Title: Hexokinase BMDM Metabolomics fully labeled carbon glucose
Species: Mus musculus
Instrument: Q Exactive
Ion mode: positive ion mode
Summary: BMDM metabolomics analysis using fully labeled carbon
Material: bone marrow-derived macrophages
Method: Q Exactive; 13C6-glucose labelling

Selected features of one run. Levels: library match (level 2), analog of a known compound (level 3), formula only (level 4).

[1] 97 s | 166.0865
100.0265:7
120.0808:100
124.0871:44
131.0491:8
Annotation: C9H12NO2+; most likely C9H11NO2 as [M+H]+. No structure assigned. (p = 0.98).
Ranked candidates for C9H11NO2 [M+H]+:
  Phenylalanine, NC(Cc1ccccc1)C(=O)O 0.34
  none of these 0.66

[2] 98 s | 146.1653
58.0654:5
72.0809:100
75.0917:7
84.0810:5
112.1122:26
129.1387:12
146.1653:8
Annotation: Putatively spermidine (C7H19N3, [M+H]+): C(CCN)CNCCCN Stereochemistry is not determined. (Organic nitrogen compounds > Organonitrogen compounds)

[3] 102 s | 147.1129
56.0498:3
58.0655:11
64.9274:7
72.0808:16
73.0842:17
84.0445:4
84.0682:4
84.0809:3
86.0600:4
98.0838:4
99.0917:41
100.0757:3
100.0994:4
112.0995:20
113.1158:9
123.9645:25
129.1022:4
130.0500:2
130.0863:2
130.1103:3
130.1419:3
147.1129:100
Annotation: The ion is C6H15N2O2+. (p = 1.00)

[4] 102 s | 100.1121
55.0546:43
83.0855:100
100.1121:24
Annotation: The ion is C6H14N+. Likely class: Organonitrogen compounds. (p = 1.00)

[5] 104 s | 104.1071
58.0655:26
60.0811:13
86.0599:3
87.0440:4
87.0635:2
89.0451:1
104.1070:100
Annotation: The ion is C5H14NO+. Likely class: Organonitrogen compounds. (p = 1.00)

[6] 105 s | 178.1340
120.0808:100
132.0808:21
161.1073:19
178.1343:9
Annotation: [M+H]+ of N-(3-(aminomethyl)benzyl)acetamidine (C10H15N3); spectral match. CC(N)=NCc1cccc(CN)c1. (Benzenoids > Benzene and substituted derivatives)

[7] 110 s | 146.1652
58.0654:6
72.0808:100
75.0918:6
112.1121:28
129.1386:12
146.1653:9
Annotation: C7H19N3, seen as [M+H]+. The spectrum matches spermidine, NCCCCNCCCN (MSI level 2). (Organic nitrogen compounds / Organonitrogen compounds)

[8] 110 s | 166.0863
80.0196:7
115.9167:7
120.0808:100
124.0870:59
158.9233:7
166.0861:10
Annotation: C9H12NO2+; most likely C9H11NO2 as [M+H]+. No structure assigned. (p = 0.98).
Ranked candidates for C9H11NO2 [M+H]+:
  Phenylalanine, NC(Cc1ccccc1)C(=O)O 0.27
  none of these 0.73

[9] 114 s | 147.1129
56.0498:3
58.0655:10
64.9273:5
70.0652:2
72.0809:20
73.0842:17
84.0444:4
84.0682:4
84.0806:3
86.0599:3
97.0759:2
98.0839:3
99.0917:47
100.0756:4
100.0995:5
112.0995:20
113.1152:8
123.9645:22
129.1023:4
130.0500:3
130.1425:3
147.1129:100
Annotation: The ion is C6H15N2O2+. (p = 1.00)

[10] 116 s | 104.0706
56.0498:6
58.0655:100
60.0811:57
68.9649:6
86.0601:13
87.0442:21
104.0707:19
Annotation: C4H10NO2+; most likely C4H9NO2 as [M+H]+. No structure assigned. (p = 0.87)

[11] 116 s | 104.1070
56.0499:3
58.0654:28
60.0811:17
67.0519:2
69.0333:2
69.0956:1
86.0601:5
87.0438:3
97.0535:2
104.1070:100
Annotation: The ion is C5H14NO+. Likely class: Organonitrogen compounds. (p = 1.00)

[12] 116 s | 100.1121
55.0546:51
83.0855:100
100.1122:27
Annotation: The ion is C6H14N+. Likely class: Organonitrogen compounds. (p = 1.00)

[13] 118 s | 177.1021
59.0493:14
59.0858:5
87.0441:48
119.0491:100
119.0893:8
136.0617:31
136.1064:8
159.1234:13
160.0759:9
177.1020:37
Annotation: The ion is C10H13N2O+. (p = 0.99)

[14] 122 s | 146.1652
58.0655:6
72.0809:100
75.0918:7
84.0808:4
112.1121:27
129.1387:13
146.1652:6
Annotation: spermidine, C7H19N3, [M+H]+, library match (level 2). SMILES NCCCCNCCCN. Belongs to Organic nitrogen compounds / Organonitrogen compounds.

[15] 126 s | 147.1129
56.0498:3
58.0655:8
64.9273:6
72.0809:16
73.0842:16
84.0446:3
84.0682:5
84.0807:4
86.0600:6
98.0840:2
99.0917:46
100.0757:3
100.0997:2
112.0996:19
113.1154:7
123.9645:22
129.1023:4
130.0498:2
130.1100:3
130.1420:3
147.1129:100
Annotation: The ion is C6H15N2O2+. (p = 1.00)

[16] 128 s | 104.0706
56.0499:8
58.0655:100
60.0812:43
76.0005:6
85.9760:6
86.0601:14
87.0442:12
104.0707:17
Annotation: C4H10NO2+; most likely C4H9NO2 as [M+H]+. No structure assigned. (p = 0.87)

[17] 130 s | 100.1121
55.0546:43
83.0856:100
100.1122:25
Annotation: The ion is C6H14N+. Likely class: Organonitrogen compounds. (p = 1.00)

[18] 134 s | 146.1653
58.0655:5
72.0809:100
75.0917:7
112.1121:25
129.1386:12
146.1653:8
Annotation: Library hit: spermidine; C7H19N3; [M+H]+; N(CCCN)CCCCN. Compound class: Organic nitrogen compounds / Organonitrogen compounds.

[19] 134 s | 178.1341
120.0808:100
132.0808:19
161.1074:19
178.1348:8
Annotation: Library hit: N-(3-(aminomethyl)benzyl)acetamidine; C10H15N3; [M+H]+; CC(N)=NCc1cccc(CN)c1. Stereochemistry is not determined. Compound class: Benzenoids > Benzene and substituted derivatives.

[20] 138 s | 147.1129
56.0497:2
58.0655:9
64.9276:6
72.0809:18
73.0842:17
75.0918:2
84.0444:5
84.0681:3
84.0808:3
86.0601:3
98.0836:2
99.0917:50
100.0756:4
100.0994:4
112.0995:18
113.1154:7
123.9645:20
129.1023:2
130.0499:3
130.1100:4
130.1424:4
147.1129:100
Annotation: The ion is C6H15N2O2+. (p = 1.00)

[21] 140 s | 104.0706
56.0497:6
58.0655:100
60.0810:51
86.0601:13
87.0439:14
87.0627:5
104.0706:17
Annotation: C4H10NO2+; most likely C4H9NO2 as [M+H]+. No structure assigned. (p = 0.88)

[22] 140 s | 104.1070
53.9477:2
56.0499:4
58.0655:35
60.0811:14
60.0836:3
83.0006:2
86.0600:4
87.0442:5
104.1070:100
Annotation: The ion is C5H14NO+. Likely class: Organonitrogen compounds. (p = 1.00)
